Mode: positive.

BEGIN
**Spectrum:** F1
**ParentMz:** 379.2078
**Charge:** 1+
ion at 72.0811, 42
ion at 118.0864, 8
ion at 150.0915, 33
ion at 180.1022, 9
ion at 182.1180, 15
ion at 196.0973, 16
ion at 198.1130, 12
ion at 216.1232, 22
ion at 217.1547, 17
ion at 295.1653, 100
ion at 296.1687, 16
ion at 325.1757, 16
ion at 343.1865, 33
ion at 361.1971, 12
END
Likely formula C16H30N2O8 ([M+H]+, ion C16H31N2O8+). Likely class: Carboxylic acids and derivatives. Estimated probability 0.99. Observed at 0.5 min.
Peaks:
  72.0811: C4H10N+
  118.0864: C5H12NO2+
  150.0915: C9H12NO+
  180.1022: C10H14NO2+
  182.1180: C10H16NO2+
  196.0973: C10H14NO3+
  198.1130: C10H16NO3+
  216.1232: C10H18NO4+
  217.1547: C10H21N2O3+
  295.1653: C15H23N2O4+ loss of CH8O4
  325.1757: C16H25N2O5+ loss of 3 H2O
  343.1865: C16H27N2O6+ loss of 2 H2O
  361.1971: C16H29N2O7+ loss of H2O
Ranked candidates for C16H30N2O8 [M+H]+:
  CC(C)C(NC(=O)C(NCC(=O)C(O)C(O)C(O)CO)C(C)C)C(=O)O (in silico) (12%)
  CC(C)C(NC(=O)C(NCC1(O)OC(CO)C(O)C1O)C(C)C)C(=O)O (in silico) (4%)
  not listed (84%)

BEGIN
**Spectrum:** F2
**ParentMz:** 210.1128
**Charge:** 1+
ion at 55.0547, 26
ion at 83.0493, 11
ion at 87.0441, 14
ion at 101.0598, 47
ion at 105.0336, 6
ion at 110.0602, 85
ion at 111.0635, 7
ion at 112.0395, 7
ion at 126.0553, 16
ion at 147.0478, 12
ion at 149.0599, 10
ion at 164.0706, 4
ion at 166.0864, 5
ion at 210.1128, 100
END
Composition C11H16NO3+; not identified further. Estimated probability 0.99. Observed at 0.5 min.
Peaks:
  55.0547: C4H7+
  83.0493: C5H7O+
  87.0441: C4H7O2+
  101.0598: C5H9O2+
  105.0336: C7H5O+
  110.0602: C6H8NO+
  112.0395: C5H6NO2+ loss of C6H10O
  126.0553: C6H8NO2+ loss of C5H8O
  149.0599: C9H9O2+ loss of C2H7NO
  164.0706: C9H10NO2+ loss of C2H6O
  166.0864: C9H12NO2+ loss of C2H4O
  210.1128: C11H16NO3+ (precursor)
Ranked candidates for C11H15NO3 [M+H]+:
  5-(4-methyl-2-oxo-1-pyridinyl)pentanoic acid, Cc1ccn(CCCCC(=O)O)c(=O)c1 (6%)
  5-(3-methyl-2-oxo-1-pyridinyl)pentanoic acid, Cc1cccn(CCCCC(=O)O)c1=O (4%)
  not listed (90%)

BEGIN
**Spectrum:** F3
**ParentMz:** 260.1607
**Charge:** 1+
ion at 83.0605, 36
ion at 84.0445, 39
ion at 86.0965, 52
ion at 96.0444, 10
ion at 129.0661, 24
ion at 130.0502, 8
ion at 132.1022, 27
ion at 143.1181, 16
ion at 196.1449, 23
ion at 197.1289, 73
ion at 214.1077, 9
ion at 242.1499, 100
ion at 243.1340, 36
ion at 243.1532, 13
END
Likely formula C11H21N3O4 ([M+H]+, ion C11H22N3O4+). Likely class: Carboxylic acids and derivatives. Estimated probability 0.99. Observed at 0.5 min.
Peaks:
  83.0605: C4H7N2+
  84.0445: C4H6NO+
  86.0965: C5H12N+
  96.0444: C5H6NO+
  129.0661: C5H9N2O2+
  130.0502: C5H8NO3+
  132.1022: C6H14NO2+
  143.1181: C7H15N2O+
  196.1449: C10H18N3O+ loss of CH2O2 + H2O
  197.1289: C10H17N2O2+ loss of CH5NO2
  214.1077: C10H16NO4+ loss of CH6N2
  242.1499: C11H20N3O3+ loss of H2O
  243.1340: C11H19N2O4+ loss of NH3
Ranked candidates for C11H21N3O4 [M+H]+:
  Gln-Ile, CCC(C)C(NC(=O)C(N)CCC(N)=O)C(=O)O (10%)
  Gln-Leu, CC(C)CC(NC(=O)C(N)CCC(N)=O)C(=O)O (6%)
  not listed (84%)

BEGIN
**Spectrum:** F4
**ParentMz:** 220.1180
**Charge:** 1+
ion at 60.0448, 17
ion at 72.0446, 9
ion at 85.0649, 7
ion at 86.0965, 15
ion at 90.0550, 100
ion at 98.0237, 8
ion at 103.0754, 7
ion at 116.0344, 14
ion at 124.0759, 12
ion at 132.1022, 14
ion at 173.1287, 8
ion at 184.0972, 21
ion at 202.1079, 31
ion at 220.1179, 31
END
[M+H]+ of pantothenic acid (C9H17NO5); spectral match. CC(C)(CO)C(O)C(=O)NCCC(=O)O. Observed at 0.6 min.
Peaks:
  72.0446: C3H6NO+
  85.0649: C5H9O+
  86.0965: C5H12N+
  90.0550: C3H8NO2+
  98.0237: C4H4NO2+
  103.0754: C5H11O2+
  116.0344: C4H6NO3+
  124.0759: C7H10NO+ loss of C2H8O4
  184.0972: C9H14NO3+ loss of 2 H2O
  202.1079: C9H16NO4+ loss of H2O
  220.1179: C9H18NO5+ (precursor)

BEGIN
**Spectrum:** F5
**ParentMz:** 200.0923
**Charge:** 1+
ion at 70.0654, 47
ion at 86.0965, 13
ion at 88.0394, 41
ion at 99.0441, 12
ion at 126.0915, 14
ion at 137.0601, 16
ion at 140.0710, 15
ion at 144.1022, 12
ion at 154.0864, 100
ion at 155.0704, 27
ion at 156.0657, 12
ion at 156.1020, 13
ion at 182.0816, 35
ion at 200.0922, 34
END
Composition C9H14NO4+; not identified further. Estimated probability 0.99. Observed at 0.6 min.
Peaks:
  70.0654: C4H8N+
  86.0965: C5H12N+
  88.0394: C3H6NO2+
  99.0441: C5H7O2+
  126.0915: C7H12NO+ loss of C2H2O3
  137.0601: C8H9O2+ loss of CH5NO2
  140.0710: C7H10NO2+ loss of C2H4O2
  144.1022: C7H14NO2+ loss of C2O2
  154.0864: C8H12NO2+ loss of CH2O2
  155.0704: C8H11O3+ loss of CH3NO
  156.0657: C7H10NO3+ loss of C2H4O
  156.1020: C8H14NO2+ loss of CO2
  182.0816: C9H12NO3+ loss of H2O
  200.0922: C9H14NO4+ (precursor)

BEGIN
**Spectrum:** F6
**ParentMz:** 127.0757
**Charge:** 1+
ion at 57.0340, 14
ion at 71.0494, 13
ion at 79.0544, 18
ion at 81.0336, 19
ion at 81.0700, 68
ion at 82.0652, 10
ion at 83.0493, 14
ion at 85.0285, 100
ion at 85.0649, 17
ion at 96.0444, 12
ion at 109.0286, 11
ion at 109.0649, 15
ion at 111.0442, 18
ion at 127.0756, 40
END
Composition C7H11O2+; not identified further. Estimated probability 1.00. Observed at 0.6 min.
Peaks:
  57.0340: C3H5O+ loss of C4H6O
  71.0494: C4H7O+ loss of C3H4O
  79.0544: C6H7+ loss of CH4O2
  81.0336: C5H5O+ loss of C2H6O
  81.0700: C6H9+ loss of CH2O2
  83.0493: C5H7O+ loss of C2H4O
  85.0285: C4H5O2+ loss of C3H6
  85.0649: C5H9O+ loss of C2H2O
  109.0649: C7H9O+ loss of H2O
  111.0442: C6H7O2+ loss of CH4
  127.0756: C7H11O2+ (precursor)

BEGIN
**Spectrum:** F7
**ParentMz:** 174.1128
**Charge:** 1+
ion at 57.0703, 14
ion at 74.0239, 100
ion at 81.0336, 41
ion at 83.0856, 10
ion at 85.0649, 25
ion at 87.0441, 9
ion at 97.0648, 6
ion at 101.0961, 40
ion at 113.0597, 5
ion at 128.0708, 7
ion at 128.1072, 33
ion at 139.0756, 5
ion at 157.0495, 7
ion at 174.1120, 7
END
Likely formula C8H15NO3 ([M+H]+, ion C8H16NO3+). Estimated probability 0.98. Observed at 0.6 min.
Peaks:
  57.0703: C4H9+
  74.0239: C2H4NO2+
  81.0336: C5H5O+ loss of C3H11NO2
  83.0856: C6H11+ loss of C2H5NO3
  85.0649: C5H9O+ loss of C3H7NO2
  87.0441: C4H7O2+ loss of C4H9NO
  97.0648: C6H9O+ loss of C2H7NO2
  101.0961: C6H13O+ loss of C2H3NO2
  113.0597: C6H9O2+ loss of C2H7NO
  128.0708: C6H10NO2+ loss of C2H6O
  128.1072: C7H14NO+ loss of CH2O2
  139.0756: C8H11O2+ loss of H2O + NH3
  174.1120: C8H16NO3+ (precursor)
Ranked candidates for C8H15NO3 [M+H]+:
  2-amino-4-oxooctanoic acid, CCCCC(=O)CC(N)C(=O)O (13%)
  CC(C)CC(=O)CC(N)C(=O)O (in silico) (5%)
  not listed (82%)

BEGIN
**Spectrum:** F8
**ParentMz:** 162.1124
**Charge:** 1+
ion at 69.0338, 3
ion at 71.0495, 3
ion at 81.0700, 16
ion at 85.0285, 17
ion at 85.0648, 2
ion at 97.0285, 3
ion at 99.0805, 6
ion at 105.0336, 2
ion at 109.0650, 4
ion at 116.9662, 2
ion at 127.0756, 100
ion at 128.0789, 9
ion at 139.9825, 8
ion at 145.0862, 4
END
Likely formula C7H12O3 ([M+NH4]+, ion C7H16NO3+). Estimated probability 0.96. Observed at 0.6 min.
Peaks:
  81.0700: C6H9+ loss of CH7NO3
  85.0285: C4H5O2+ loss of C3H11NO
  99.0805: C6H11O+ loss of CH5NO2
  109.0650: C7H9O+ loss of 2 H2O + NH3
  127.0756: C7H11O2+ loss of H2O + NH3

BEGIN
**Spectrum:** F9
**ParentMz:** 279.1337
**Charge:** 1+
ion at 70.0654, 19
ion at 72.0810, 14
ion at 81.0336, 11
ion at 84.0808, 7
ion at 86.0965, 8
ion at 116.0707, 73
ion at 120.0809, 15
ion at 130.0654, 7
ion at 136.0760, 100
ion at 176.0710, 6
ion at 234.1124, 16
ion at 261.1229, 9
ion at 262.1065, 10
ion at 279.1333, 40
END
Tentative: tyrosyl-proline (C14H18N2O4, [M+H]+), NC(Cc1ccc(O)cc1)C(=O)N1CCCC1C(=O)O, or a close isomer. Observed at 0.7 min.
Peaks:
  70.0654: C4H8N+
  72.0810: C4H10N+
  84.0808: C5H10N+
  86.0965: C5H12N+
  116.0707: C5H10NO2+
  120.0809: C8H10N+
  130.0654: C9H8N+
  136.0760: C8H10NO+
  176.0710: C10H10NO2+
  234.1124: C13H16NO3+ loss of CH3NO
  279.1333: C14H19N2O4+ (precursor)

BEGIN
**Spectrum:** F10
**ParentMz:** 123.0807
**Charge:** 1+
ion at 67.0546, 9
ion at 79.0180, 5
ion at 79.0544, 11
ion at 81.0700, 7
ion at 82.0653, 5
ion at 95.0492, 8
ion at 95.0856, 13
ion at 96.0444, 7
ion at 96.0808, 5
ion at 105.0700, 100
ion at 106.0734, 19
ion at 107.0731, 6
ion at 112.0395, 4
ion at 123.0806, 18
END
Likely formula C8H10O ([M+H]+, ion C8H11O+). Estimated probability 0.96. Observed at 0.7 min.
Peaks:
  67.0546: C5H7+ loss of C3H4O
  79.0180: C5H3O+ loss of C3H8
  79.0544: C6H7+ loss of C2H4O
  81.0700: C6H9+ loss of C2H2O
  95.0492: C6H7O+ loss of C2H4
  95.0856: C7H11+ loss of CO
  105.0700: C8H9+ loss of H2O
  123.0806: C8H11O+ (precursor)

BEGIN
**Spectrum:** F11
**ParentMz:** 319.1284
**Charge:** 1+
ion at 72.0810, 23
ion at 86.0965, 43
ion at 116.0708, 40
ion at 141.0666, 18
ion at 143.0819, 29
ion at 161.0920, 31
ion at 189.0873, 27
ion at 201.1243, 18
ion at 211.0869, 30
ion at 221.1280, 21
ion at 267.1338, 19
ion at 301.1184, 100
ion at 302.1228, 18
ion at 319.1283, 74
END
Formula only (level 4): C16H18N2O5, [M+H]+. Observed at 0.7 min.
Peaks:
  72.0810: C4H10N+
  86.0965: C5H12N+
  116.0708: C5H10NO2+
  141.0666: C6H9N2O2+
  143.0819: C6H11N2O2+
  161.0920: C6H13N2O3+
  189.0873: C7H13N2O4+
  211.0869: C13H11N2O+
  221.1280: C12H17N2O2+ loss of C4H2O3
  301.1184: C16H17N2O4+ loss of H2O
  319.1283: C16H19N2O5+ (precursor)

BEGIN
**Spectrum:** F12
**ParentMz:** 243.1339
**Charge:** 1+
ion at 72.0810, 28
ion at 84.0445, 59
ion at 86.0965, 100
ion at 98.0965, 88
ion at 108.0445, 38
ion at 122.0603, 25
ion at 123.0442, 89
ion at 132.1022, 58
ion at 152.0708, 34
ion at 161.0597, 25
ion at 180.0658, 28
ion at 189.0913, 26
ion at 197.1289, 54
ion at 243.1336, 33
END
Composition C11H19N2O4+; not identified further. Estimated probability 1.00. Observed at 0.8 min.
Peaks:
  72.0810: C4H10N+
  84.0445: C4H6NO+
  86.0965: C5H12N+
  98.0965: C6H12N+
  108.0445: C6H6NO+
  122.0603: C7H8NO+
  123.0442: C7H7O2+
  132.1022: C6H14NO2+
  152.0708: C8H10NO2+ loss of C3H9NO2
  161.0597: C10H9O2+ loss of CH10N2O2
  180.0658: C9H10NO3+ loss of C2H9NO
  197.1289: C10H17N2O2+ loss of CH2O2
  243.1336: C11H19N2O4+ (precursor)

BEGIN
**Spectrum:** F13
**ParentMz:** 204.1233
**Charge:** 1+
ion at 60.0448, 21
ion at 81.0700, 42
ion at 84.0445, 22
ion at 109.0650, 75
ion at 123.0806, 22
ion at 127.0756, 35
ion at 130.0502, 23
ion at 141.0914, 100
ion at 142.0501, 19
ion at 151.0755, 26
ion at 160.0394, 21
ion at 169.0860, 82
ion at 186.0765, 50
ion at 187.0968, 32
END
Composition C9H18NO4+; not identified further. Estimated probability 1.00. Observed at 0.8 min.
Peaks:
  81.0700: C6H9+
  109.0650: C7H9O+ loss of C2H9NO3
  123.0806: C8H11O+ loss of CH7NO3
  127.0756: C7H11O2+ loss of C2H7NO2
  141.0914: C8H13O2+ loss of CH5NO2
  151.0755: C9H11O2+ loss of 2 H2O + NH3
  169.0860: C9H13O3+ loss of H2O + NH3
  187.0968: C9H15O4+ loss of NH3

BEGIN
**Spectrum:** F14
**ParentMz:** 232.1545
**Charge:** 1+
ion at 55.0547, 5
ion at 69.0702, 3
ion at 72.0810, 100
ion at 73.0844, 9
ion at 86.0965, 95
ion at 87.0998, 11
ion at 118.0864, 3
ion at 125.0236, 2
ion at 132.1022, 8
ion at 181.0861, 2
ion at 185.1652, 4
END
Composition C11H22NO4+; not identified further. Likely class: Carboxylic acids and derivatives. Estimated probability 1.00. Observed at 0.8 min.
Peaks:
  55.0547: C4H7+
  72.0810: C4H10N+
  86.0965: C5H12N+
  132.1022: C6H14NO2+

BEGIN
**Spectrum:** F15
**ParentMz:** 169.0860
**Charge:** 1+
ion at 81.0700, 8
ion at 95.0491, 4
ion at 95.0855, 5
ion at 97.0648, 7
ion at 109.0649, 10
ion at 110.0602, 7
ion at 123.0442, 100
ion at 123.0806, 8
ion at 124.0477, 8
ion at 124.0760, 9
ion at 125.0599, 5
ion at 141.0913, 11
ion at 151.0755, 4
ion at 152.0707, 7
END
Composition C9H13O3+; not identified further. Estimated probability 1.00. Observed at 0.9 min.
Peaks:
  81.0700: C6H9+ loss of C3H4O3
  95.0855: C7H11+ loss of C2H2O3
  97.0648: C6H9O+ loss of C3H4O2
  109.0649: C7H9O+ loss of C2H4O2
  123.0442: C7H7O2+ loss of C2H6O
  123.0806: C8H11O+ loss of CH2O2
  125.0599: C7H9O2+ loss of C2H4O
  141.0913: C8H13O2+ loss of CO
  151.0755: C9H11O2+ loss of H2O

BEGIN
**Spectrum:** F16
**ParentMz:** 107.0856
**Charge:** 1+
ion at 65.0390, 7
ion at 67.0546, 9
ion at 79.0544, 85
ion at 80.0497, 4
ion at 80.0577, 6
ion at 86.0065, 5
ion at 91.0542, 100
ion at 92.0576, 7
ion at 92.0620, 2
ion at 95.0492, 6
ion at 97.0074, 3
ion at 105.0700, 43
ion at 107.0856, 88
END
Composition C8H11+; not identified further. Estimated probability 1.00. Observed at 0.9 min.
Peaks:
  65.0390: C5H5+ loss of C3H6
  67.0546: C5H7+ loss of C3H4
  79.0544: C6H7+ loss of C2H4
  91.0542: C7H7+ loss of CH4
  107.0856: C8H11+ (precursor)
Ranked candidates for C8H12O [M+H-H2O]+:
  2,5-dimethylcyclohexa-2,4-dien-1-ol, CC1=CC=C(C)C(O)C1 (7%)
  1,5-dimethylcyclohexa-2,4-dien-1-ol, CC1=CC=CC(C)(O)C1 (6%)
  1,4-dimethylcyclohexa-2,4-dien-1-ol, CC1=CCC(C)(O)C=C1 (5%)
  not listed (82%)

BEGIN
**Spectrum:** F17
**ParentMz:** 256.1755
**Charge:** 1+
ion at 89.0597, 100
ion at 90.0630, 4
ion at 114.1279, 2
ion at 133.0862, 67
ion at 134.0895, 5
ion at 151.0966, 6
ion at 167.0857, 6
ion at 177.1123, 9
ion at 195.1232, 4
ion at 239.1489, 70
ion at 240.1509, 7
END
pentaethylene glycol, OCCOCCOCCOCCOCCO; C10H22O6, [M+NH4]+. No standard was run. Likely class: Organooxygen compounds. Estimated probability 0.91. Observed at 0.9 min.
Peaks:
  89.0597: C4H9O2+
  133.0862: C6H13O3+
  151.0966: C6H15O4+
  177.1123: C8H17O4+ loss of C2H9NO2
  195.1232: C8H19O5+ loss of C2H7NO
  239.1489: C10H23O6+ loss of NH3
Ranked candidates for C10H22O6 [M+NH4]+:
  pentaethylene glycol, OCCOCCOCCOCCOCCO (91%)
  not listed (9%)

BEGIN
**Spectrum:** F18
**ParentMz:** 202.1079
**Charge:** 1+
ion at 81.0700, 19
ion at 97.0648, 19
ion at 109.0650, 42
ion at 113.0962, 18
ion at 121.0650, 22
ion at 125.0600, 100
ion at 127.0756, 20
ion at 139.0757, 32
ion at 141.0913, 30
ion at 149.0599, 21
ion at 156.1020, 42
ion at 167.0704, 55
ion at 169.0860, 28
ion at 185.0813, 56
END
Composition C9H16NO4+; not identified further. Estimated probability 0.98. Observed at 1.0 min.
Peaks:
  81.0700: C6H9+
  97.0648: C6H9O+
  109.0650: C7H9O+ loss of C2H7NO3
  113.0962: C7H13O+ loss of C2H3NO3
  121.0650: C8H9O+ loss of CH7NO3
  125.0600: C7H9O2+ loss of C2H7NO2
  127.0756: C7H11O2+ loss of C2H5NO2
  139.0757: C8H11O2+ loss of CH5NO2
  141.0913: C8H13O2+ loss of CH3NO2
  149.0599: C9H9O2+ loss of 2 H2O + NH3
  156.1020: C8H14NO2+ loss of CH2O2
  167.0704: C9H11O3+ loss of H2O + NH3
  185.0813: C9H13O4+ loss of NH3

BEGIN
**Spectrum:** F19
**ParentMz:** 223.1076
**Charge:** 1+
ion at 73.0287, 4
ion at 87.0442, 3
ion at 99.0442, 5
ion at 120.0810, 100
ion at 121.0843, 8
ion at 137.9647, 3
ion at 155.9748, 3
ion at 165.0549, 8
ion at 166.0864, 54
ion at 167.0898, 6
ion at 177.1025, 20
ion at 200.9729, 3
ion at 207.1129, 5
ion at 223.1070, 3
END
Glycyl-L-phenylalanine, C11H14N2O3, [M+H]+, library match (level 2). SMILES NCC(=O)NC(Cc1ccccc1)C(=O)O. Observed at 1.0 min.
Peaks:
  87.0442: C4H7O2+
  120.0810: C8H10N+ phenylalanine immonium
  165.0549: C9H9O3+ loss of C2H6N2
  166.0864: C9H12NO2+ loss of C2H3NO
  177.1025: C10H13N2O+ loss of CH2O2
  223.1070: C11H15N2O3+ (precursor)

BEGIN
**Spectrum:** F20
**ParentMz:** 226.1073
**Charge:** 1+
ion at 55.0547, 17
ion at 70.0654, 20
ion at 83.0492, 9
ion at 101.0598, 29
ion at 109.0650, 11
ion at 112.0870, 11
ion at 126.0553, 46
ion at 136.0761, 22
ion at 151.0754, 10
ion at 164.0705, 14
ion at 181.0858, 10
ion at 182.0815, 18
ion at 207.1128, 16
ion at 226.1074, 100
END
Likely formula C11H15NO4 ([M+H]+, ion C11H16NO4+). Estimated probability 0.90. Observed at 1.0 min.
Peaks:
  55.0547: C4H7+
  70.0654: C4H8N+
  83.0492: C5H7O+
  101.0598: C5H9O2+
  109.0650: C7H9O+
  126.0553: C6H8NO2+
  136.0761: C8H10NO+ loss of C3H6O3
  151.0754: C9H11O2+ loss of C2H5NO2
  164.0705: C9H10NO2+ loss of C2H6O2
  181.0858: C10H13O3+ loss of CH3NO
  182.0815: C9H12NO3+ loss of C2H4O
  226.1074: C11H16NO4+ (precursor)

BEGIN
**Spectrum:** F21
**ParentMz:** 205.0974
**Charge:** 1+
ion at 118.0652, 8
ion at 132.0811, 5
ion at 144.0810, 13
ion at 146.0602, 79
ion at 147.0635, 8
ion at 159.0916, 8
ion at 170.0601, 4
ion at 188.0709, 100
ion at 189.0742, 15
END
[M+H]+ of Tryptophan (C11H12N2O2); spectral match. c1ccc2[nH]cc(CC(N)C(=O)O)c2c1 Ambiguous: O=C(O)CNCc1c[nH]c2ccccc12 fits too. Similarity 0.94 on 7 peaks. Observed at 1.0 min.
Peaks:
  118.0652: C8H8N+ loss of C3H5NO2
  132.0811: C9H10N+ loss of C2H3NO2
  144.0810: C10H10N+ loss of CH3NO2
  146.0602: C9H8NO+ loss of C2H5NO
  159.0916: C10H11N2+ loss of CH2O2
  170.0601: C11H8NO+ loss of H2O + NH3
  188.0709: C11H10NO2+ loss of NH3

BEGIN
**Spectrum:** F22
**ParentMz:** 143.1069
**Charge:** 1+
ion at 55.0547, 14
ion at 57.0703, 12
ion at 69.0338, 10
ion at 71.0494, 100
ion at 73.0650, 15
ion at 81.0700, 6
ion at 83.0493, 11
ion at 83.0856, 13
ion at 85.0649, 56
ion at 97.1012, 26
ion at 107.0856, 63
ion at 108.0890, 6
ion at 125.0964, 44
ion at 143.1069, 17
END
Composition C8H15O2+; not identified further. Estimated probability 1.00. Observed at 1.0 min.
Peaks:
  55.0547: C4H7+ loss of C4H8O2
  57.0703: C4H9+ loss of C4H6O2
  69.0338: C4H5O+ loss of C4H10O
  71.0494: C4H7O+ loss of C4H8O
  73.0650: C4H9O+ loss of C4H6O
  81.0700: C6H9+ loss of C2H6O2
  83.0493: C5H7O+ loss of C3H8O
  83.0856: C6H11+ loss of C2H4O2
  85.0649: C5H9O+ loss of C3H6O
  97.1012: C7H13+ loss of CH2O2
  107.0856: C8H11+ loss of 2 H2O
  125.0964: C8H13O+ loss of H2O
  143.1069: C8H15O2+ (precursor)

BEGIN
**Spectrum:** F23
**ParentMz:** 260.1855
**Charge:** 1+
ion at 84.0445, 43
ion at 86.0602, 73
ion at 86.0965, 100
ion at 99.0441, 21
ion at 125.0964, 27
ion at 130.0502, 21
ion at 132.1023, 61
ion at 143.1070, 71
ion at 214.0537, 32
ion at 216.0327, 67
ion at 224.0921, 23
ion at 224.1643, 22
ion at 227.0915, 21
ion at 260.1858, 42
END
Composition C13H26NO4+; not identified further. Estimated probability 0.98. Observed at 1.2 min.
Peaks:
  84.0445: C4H6NO+
  86.0602: C4H8NO+
  86.0965: C5H12N+
  99.0441: C5H7O2+
  125.0964: C8H13O+
  130.0502: C5H8NO3+
  132.1023: C6H14NO2+
  143.1070: C8H15O2+
  224.1643: C13H22NO2+ loss of 2 H2O
  260.1858: C13H26NO4+ (precursor)

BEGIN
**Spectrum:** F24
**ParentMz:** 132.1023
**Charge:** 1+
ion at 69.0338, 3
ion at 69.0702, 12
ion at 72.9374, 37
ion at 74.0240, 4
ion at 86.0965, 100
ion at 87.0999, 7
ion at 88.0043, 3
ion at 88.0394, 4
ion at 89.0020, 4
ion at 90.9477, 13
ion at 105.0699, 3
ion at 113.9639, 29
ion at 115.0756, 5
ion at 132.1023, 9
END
Likely formula C6H13NO2 ([M+H]+, ion C6H14NO2+). Likely class: Carboxylic acids and derivatives. Estimated probability 0.97. Observed at 1.2 min.
Peaks:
  69.0702: C5H9+ loss of CH5NO2
  74.0240: C2H4NO2+ loss of C4H10
  86.0965: C5H12N+ loss of CH2O2
  115.0756: C6H11O2+ loss of NH3
  132.1023: C6H14NO2+ (precursor)
Ranked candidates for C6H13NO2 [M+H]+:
  Leucine, CC(C)CC(N)C(=O)O (11%)
  Isoleucine, CCC(C)C(N)C(=O)O (11%)
  Norleucine, CCCCC(N)C(=O)O (5%)
  not listed (73%)

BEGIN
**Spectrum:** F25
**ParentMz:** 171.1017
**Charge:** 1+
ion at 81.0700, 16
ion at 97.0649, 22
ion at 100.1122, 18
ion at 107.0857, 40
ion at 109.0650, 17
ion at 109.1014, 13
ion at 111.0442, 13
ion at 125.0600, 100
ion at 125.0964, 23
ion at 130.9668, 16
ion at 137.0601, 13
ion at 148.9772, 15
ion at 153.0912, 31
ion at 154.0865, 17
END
Composition C9H15O3+; not identified further. Estimated probability 1.00. Observed at 1.2 min.
Peaks:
  81.0700: C6H9+ loss of C3H6O3
  97.0649: C6H9O+ loss of C3H6O2
  107.0857: C8H11+ loss of CH2O2 + H2O
  109.0650: C7H9O+ loss of C2H6O2
  109.1014: C8H13+ loss of CH2O3
  111.0442: C6H7O2+ loss of C3H8O
  125.0600: C7H9O2+ loss of C2H6O
  125.0964: C8H13O+ loss of CH2O2
  137.0601: C8H9O2+ loss of CH6O
  153.0912: C9H13O2+ loss of H2O

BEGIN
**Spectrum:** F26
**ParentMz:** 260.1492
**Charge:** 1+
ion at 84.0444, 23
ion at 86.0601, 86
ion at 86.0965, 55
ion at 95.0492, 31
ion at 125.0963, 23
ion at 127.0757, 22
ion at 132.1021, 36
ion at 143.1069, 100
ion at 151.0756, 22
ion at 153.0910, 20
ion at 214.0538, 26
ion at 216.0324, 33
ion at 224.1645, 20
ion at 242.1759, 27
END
Likely formula C12H21NO5 ([M+H]+, ion C12H22NO5+). Likely class: Carboxylic acids and derivatives. Estimated probability 0.93. Observed at 1.2 min.
Peaks:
  84.0444: C4H6NO+
  86.0601: C4H8NO+
  86.0965: C5H12N+
  95.0492: C6H7O+
  125.0963: C8H13O+
  127.0757: C7H11O2+
  132.1021: C6H14NO2+
  143.1069: C8H15O2+
  151.0756: C9H11O2+
  153.0910: C9H13O2+

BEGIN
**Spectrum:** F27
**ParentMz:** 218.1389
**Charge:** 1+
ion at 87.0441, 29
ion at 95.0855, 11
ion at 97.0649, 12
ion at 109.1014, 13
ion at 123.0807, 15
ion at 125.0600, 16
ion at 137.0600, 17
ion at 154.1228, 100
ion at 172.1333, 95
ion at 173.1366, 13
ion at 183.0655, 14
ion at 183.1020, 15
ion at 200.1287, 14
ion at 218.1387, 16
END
Composition C10H20NO4+; not identified further. Likely class: Carboxylic acids and derivatives. Estimated probability 1.00. Observed at 1.3 min.
Peaks:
  87.0441: C4H7O2+
  95.0855: C7H11+
  97.0649: C6H9O+
  109.1014: C8H13+
  123.0807: C8H11O+ loss of C2H9NO3
  125.0600: C7H9O2+ loss of C3H11NO2
  137.0600: C8H9O2+ loss of C2H11NO2
  154.1228: C9H16NO+ loss of CH2O2 + H2O
  172.1333: C9H18NO2+ loss of CH2O2
  183.1020: C10H15O3+ loss of H2O + NH3
  200.1287: C10H18NO3+ loss of H2O
  218.1387: C10H20NO4+ (precursor)

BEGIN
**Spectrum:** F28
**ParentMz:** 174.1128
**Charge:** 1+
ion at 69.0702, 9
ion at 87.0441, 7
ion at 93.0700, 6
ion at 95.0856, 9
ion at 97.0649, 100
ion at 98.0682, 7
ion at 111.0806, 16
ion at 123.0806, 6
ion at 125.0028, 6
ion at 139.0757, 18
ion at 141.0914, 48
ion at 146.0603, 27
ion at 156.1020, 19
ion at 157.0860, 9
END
Likely formula C8H12O3 ([M+NH4]+, ion C8H16NO3+). Estimated probability 0.80. Observed at 1.3 min.
Peaks:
  69.0702: C5H9+
  87.0441: C4H7O2+ loss of C4H9NO
  93.0700: C7H9+ loss of CH7NO3
  95.0856: C7H11+ loss of CH5NO3
  97.0649: C6H9O+ loss of C2H7NO2
  111.0806: C7H11O+ loss of CH5NO2
  139.0757: C8H11O2+ loss of H2O + NH3
  156.1020: C8H14NO2+ loss of H2O
  157.0860: C8H13O3+ loss of NH3

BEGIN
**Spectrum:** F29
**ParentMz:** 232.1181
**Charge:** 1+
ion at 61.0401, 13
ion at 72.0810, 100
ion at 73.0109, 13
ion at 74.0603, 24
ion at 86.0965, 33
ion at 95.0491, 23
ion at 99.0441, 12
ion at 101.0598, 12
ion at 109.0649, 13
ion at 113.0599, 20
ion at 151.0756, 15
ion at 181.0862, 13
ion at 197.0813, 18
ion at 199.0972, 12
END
Composition C10H18NO5+; not identified further. Estimated probability 0.99. Observed at 1.4 min.
Peaks:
  72.0810: C4H10N+
  74.0603: C3H8NO+
  86.0965: C5H12N+
  95.0491: C6H7O+
  99.0441: C5H7O2+
  101.0598: C5H9O2+
  109.0649: C7H9O+
  113.0599: C6H9O2+
  151.0756: C9H11O2+ loss of CH7NO3
  197.0813: C10H13O4+ loss of H2O + NH3

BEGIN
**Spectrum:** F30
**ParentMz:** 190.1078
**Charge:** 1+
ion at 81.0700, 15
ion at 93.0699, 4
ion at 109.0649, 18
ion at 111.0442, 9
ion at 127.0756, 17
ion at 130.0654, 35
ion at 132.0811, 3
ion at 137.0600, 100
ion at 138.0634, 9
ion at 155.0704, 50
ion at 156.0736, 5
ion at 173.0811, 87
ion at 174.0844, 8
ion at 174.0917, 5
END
Likely formula C8H12O4 ([M+NH4]+, ion C8H16NO4+). Estimated probability 0.95. Observed at 1.4 min.
Peaks:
  81.0700: C6H9+
  109.0649: C7H9O+ loss of CH7NO3
  111.0442: C6H7O2+ loss of C2H9NO2
  127.0756: C7H11O2+ loss of CH5NO2
  137.0600: C8H9O2+ loss of 2 H2O + NH3
  155.0704: C8H11O3+ loss of H2O + NH3
  173.0811: C8H13O4+ loss of NH3

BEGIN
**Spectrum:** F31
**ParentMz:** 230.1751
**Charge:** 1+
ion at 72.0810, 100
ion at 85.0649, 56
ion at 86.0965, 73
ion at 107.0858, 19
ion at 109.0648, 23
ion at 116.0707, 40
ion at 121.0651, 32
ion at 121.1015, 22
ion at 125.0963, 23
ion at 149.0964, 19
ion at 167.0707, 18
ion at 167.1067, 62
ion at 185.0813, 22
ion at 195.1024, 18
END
Composition C12H24NO3+; not identified further. Estimated probability 1.00. Observed at 1.4 min.
Peaks:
  85.0649: C5H9O+
  107.0858: C8H11+
  109.0648: C7H9O+
  121.0651: C8H9O+
  121.1015: C9H13+
  125.0963: C8H13O+
  149.0964: C10H13O+ loss of C2H11NO2
  167.1067: C10H15O2+ loss of C2H9NO

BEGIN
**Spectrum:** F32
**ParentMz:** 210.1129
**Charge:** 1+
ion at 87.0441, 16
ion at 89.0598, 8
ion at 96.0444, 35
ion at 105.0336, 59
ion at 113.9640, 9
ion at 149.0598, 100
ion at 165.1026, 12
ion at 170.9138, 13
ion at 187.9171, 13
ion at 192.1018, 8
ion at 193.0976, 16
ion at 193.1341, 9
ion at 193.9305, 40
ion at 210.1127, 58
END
Composition C11H16NO3+; not identified further. Estimated probability 0.96. Observed at 1.4 min.
Peaks:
  87.0441: C4H7O2+
  96.0444: C5H6NO+
  105.0336: C7H5O+
  149.0598: C9H9O2+ loss of C2H7NO
  192.1018: C11H14NO2+ loss of H2O
  210.1127: C11H16NO3+ (precursor)
Ranked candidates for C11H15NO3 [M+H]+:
  N,N-bis(2-hydroxyethyl)benzamide, O=C(c1ccccc1)N(CCO)CCO (21%)
  not listed (79%)

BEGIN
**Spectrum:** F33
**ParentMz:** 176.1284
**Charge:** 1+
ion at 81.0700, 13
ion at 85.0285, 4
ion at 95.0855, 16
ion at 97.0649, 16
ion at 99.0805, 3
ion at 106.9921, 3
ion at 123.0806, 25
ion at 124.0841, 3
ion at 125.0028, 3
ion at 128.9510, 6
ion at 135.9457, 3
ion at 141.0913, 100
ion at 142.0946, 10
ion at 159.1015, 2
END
Likely formula C8H14O3 ([M+NH4]+, ion C8H18NO3+). Estimated probability 0.95. Observed at 1.5 min.
Peaks:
  81.0700: C6H9+ loss of C2H9NO3
  95.0855: C7H11+ loss of CH7NO3
  97.0649: C6H9O+ loss of C2H9NO2
  123.0806: C8H11O+ loss of 2 H2O + NH3
  141.0913: C8H13O2+ loss of H2O + NH3
Ranked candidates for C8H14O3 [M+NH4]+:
  5-ethyl-5-[(1R)-1-hydroxyethyl]oxolan-2-one, CCC1(C(C)O)CCC(=O)O1 (5%)
  4-ethyl-5-oxohexanoic acid, CCC(CCC(=O)O)C(C)=O (5%)
  6-(1-hydroxyethyl)-5-methyloxan-2-one, CC(O)C1OC(=O)CCC1C (4%)
  not listed (86%)

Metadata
Sample origin: Homo sapiens
MS platform: Q Exactive
Study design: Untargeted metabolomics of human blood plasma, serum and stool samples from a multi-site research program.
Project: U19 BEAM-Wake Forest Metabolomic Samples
